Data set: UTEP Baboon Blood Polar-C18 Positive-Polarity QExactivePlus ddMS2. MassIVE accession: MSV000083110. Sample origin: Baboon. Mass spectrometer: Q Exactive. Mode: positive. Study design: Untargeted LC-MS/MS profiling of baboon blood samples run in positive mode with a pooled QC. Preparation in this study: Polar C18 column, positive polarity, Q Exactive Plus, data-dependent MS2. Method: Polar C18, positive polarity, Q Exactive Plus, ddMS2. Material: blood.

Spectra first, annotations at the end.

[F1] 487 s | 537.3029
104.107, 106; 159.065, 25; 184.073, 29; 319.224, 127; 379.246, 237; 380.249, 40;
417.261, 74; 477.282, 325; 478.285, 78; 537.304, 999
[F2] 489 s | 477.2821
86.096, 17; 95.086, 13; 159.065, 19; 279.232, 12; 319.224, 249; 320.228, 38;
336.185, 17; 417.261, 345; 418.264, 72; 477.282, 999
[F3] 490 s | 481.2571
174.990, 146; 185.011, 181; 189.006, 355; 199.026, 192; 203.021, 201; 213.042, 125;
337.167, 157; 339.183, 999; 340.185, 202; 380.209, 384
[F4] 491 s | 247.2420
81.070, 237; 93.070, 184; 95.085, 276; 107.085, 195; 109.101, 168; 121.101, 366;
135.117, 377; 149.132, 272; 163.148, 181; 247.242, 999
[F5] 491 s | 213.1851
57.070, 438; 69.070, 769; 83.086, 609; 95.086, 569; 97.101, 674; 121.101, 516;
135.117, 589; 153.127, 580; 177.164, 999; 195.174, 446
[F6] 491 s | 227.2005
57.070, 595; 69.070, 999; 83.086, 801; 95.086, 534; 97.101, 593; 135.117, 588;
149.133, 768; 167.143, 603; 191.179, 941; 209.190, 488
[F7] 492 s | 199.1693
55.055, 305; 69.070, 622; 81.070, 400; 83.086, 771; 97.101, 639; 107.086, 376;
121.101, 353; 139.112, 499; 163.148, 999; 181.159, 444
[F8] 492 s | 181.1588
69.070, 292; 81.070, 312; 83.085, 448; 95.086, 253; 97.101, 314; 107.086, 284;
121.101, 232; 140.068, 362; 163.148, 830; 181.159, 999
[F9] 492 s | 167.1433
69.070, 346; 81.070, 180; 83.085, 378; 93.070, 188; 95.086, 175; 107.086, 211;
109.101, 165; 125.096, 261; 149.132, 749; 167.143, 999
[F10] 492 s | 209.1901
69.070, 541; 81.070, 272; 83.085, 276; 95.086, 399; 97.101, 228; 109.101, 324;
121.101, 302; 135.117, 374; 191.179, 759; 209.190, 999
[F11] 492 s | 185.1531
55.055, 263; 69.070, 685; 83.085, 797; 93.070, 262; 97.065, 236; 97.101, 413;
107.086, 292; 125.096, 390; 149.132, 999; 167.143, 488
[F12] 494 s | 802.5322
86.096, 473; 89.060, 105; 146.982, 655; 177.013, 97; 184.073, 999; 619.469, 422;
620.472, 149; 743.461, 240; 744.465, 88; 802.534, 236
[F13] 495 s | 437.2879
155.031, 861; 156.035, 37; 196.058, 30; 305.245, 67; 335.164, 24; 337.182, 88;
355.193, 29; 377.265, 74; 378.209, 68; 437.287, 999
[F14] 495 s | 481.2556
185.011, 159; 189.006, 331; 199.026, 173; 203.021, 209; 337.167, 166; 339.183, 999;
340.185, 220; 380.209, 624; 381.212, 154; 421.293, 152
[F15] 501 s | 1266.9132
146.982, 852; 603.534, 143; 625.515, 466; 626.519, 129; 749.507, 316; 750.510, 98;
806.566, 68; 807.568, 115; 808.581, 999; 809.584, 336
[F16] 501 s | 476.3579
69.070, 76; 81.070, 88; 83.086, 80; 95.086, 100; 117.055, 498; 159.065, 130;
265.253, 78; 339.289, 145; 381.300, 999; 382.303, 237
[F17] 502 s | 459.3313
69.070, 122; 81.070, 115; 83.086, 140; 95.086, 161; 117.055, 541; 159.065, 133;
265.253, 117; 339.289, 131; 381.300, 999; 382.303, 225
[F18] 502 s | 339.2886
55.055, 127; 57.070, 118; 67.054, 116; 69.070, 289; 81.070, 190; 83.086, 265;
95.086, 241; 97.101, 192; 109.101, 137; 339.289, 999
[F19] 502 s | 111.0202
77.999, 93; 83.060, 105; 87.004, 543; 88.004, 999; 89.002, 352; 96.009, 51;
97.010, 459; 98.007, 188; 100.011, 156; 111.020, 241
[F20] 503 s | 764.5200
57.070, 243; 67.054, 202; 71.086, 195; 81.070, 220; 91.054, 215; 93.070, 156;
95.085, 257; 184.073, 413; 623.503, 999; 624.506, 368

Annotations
F1 (537.3029): C27H46NaO9+; most likely C27H46O9 as [M+Na]+. No structure assigned.
Peak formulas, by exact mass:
- 537.304 C27H46NaO9+ precursor
- 477.282 C25H42NaO7+
- 417.261 C23H38NaO5+
- 379.246 C20H36NaO5+
- 319.224 C18H32NaO3+
- 159.065 C7H11O4+
F2 (477.2821): C25H42NaO7+; most likely C25H42O7 as [M+Na]+. No structure assigned.
Peak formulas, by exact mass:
- 477.282 C25H42NaO7+ precursor
- 417.261 C23H38NaO5+
- 319.224 C18H32NaO3+
- 159.065 C7H11O4+
F3 (481.2571): Not annotated.
F4 (247.2420): Composition C18H31+; not identified further.
Peak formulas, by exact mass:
- 247.242 C18H31+ precursor
- 163.148 C12H19+
- 149.132 C11H17+
- 135.117 C10H15+
- 121.101 C9H13+
- 109.101 C8H13+
- 107.085 C8H11+
- 95.085 C7H11+
- 93.070 C7H9+
- 81.070 C6H9+
F5 (213.1851): Composition C13H25O2+; not identified further.
Peak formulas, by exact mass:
- 195.174 C13H23O+
- 177.164 C13H21+
- 153.127 C10H17O+
- 135.117 C10H15+
- 97.101 C7H13+
- 95.086 C7H11+
- 83.086 C6H11+
- 69.070 C5H9+
- 57.070 C4H9+
Possible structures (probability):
- 13-Hydroxytridecanoic acid, O=C(O)CCCCCCCCCCCCO as [M+H-H2O]+ 0.04
- delta-Tridecalactone, CCCCCCCCC1CCCC(=O)O1 as [M+H]+ 0.04
- 8-hydroxytridecanoic acid, CCCCCC(O)CCCCCCC(=O)O as [M+H-H2O]+ 0.03
- something else 0.89
F6 (227.2005): Composition C14H27O2+; not identified further.
Peak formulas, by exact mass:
- 209.190 C14H25O+
- 191.179 C14H23+
- 167.143 C11H19O+
- 149.133 C11H17+
- 97.101 C7H13+
- 95.086 C7H11+
- 83.086 C6H11+
- 69.070 C5H9+
- 57.070 C4H9+
F7 (199.1693): Composition C12H23O2+; not identified further.
Peak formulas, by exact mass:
- 181.159 C12H21O+
- 163.148 C12H19+
- 139.112 C9H15O+
- 121.101 C9H13+
- 107.086 C8H11+
- 97.101 C7H13+
- 83.086 C6H11+
- 81.070 C6H9+
- 69.070 C5H9+
- 55.055 C4H7+
Possible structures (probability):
- 5-Dodecanolide, CCCCCCCC1CCCC(=O)O1 as [M+H]+ 0.09
- 3-hydroxylauric acid, CCCCCCCCCC(O)CC(=O)O as [M+H-H2O]+ 0.06
- 12-Hydroxy lauric acid, O=C(O)CCCCCCCCCCCO as [M+H-H2O]+ 0.04
- something else 0.81
F8 (181.1588): Composition C12H21O+; not identified further.
Peak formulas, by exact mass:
- 181.159 C12H21O+ precursor
- 163.148 C12H19+
- 121.101 C9H13+
- 107.086 C8H11+
- 97.101 C7H13+
- 95.086 C7H11+
- 83.085 C6H11+
- 81.070 C6H9+
- 69.070 C5H9+
F9 (167.1433): Composition C11H19O+; not identified further.
Peak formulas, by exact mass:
- 167.143 C11H19O+ precursor
- 149.132 C11H17+
- 125.096 C8H13O+
- 109.101 C8H13+
- 107.086 C8H11+
- 95.086 C7H11+
- 93.070 C7H9+
- 83.085 C6H11+
- 81.070 C6H9+
- 69.070 C5H9+
F10 (209.1901): Composition C14H25O+; not identified further.
Peak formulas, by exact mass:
- 209.190 C14H25O+ precursor
- 191.179 C14H23+
- 135.117 C10H15+
- 121.101 C9H13+
- 109.101 C8H13+
- 97.101 C7H13+
- 95.086 C7H11+
- 83.085 C6H11+
- 81.070 C6H9+
- 69.070 C5H9+
F11 (185.1531): Composition C11H21O2+; not identified further.
Peak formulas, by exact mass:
- 167.143 C11H19O+
- 149.132 C11H17+
- 125.096 C8H13O+
- 107.086 C8H11+
- 97.101 C7H13+
- 97.065 C6H9O+
- 93.070 C7H9+
- 83.085 C6H11+
- 69.070 C5H9+
- 55.055 C4H7+
F12 (802.5322): Composition C44H78NNaO8P+; not identified further.
Peak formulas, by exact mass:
- 802.534 C44H78NNaO8P+ precursor
- 743.461 C41H69NaO8P+
- 146.982 C2H5NaO4P+
- 86.096 C5H12N+
F13 (437.2879): C23H42NaO6+; most likely C23H42O6 as [M+Na]+. No structure assigned.
Peak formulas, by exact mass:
- 437.287 C23H42NaO6+ precursor
- 377.265 C21H38NaO4+
- 305.245 C18H34NaO2+
- 155.031 C5H8NaO4+
F14 (481.2556): No annotation.
F15 (1266.9132): No confident match or formula.
F16 (476.3579): C25H50NO7+; most likely C25H46O7 as [M+NH4]+. No structure assigned.
Peak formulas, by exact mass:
- 381.300 C23H41O4+
- 339.289 C21H39O3+
- 265.253 C18H33O+
- 159.065 C7H11O4+
- 117.055 C5H9O3+
- 95.086 C7H11+
- 83.086 C6H11+
- 81.070 C6H9+
- 69.070 C5H9+
Possible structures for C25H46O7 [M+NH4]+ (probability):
- CCCCCCCCCCCCCCCC(CC(=O)OC(CO)COC(C)=O)OC(C)=O 0.09
- something else 0.91
F17 (459.3313): C25H47O7+; most likely C25H46O7 as [M+H]+. No structure assigned.
Peak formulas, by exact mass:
- 381.300 C23H41O4+
- 339.289 C21H39O3+
- 265.253 C18H33O+
- 159.065 C7H11O4+
- 117.055 C5H9O3+
- 95.086 C7H11+
- 83.086 C6H11+
- 81.070 C6H9+
- 69.070 C5H9+
Possible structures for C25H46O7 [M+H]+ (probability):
- CCCCCCCCCCCCCCCC(CC(=O)OC(CO)COC(C)=O)OC(C)=O 0.09
- something else 0.91
F18 (339.2886): Composition C21H39O3+; not identified further.
Peak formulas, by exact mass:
- 339.289 C21H39O3+ precursor
- 109.101 C8H13+
- 97.101 C7H13+
- 95.086 C7H11+
- 83.086 C6H11+
- 81.070 C6H9+
- 69.070 C5H9+
- 67.054 C5H7+
- 57.070 C4H9+
- 55.055 C4H7+
F19 (111.0202): No confident match or formula.
F20 (764.5200): Composition C43H75NO8P+; not identified further.
Peak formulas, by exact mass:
- 623.503 C41H67O4+
- 184.073 C5H15NO4P+
- 95.085 C7H11+
- 93.070 C7H9+
- 91.054 C7H7+
- 81.070 C6H9+
- 71.086 C5H11+
- 67.054 C5H7+
- 57.070 C4H9+
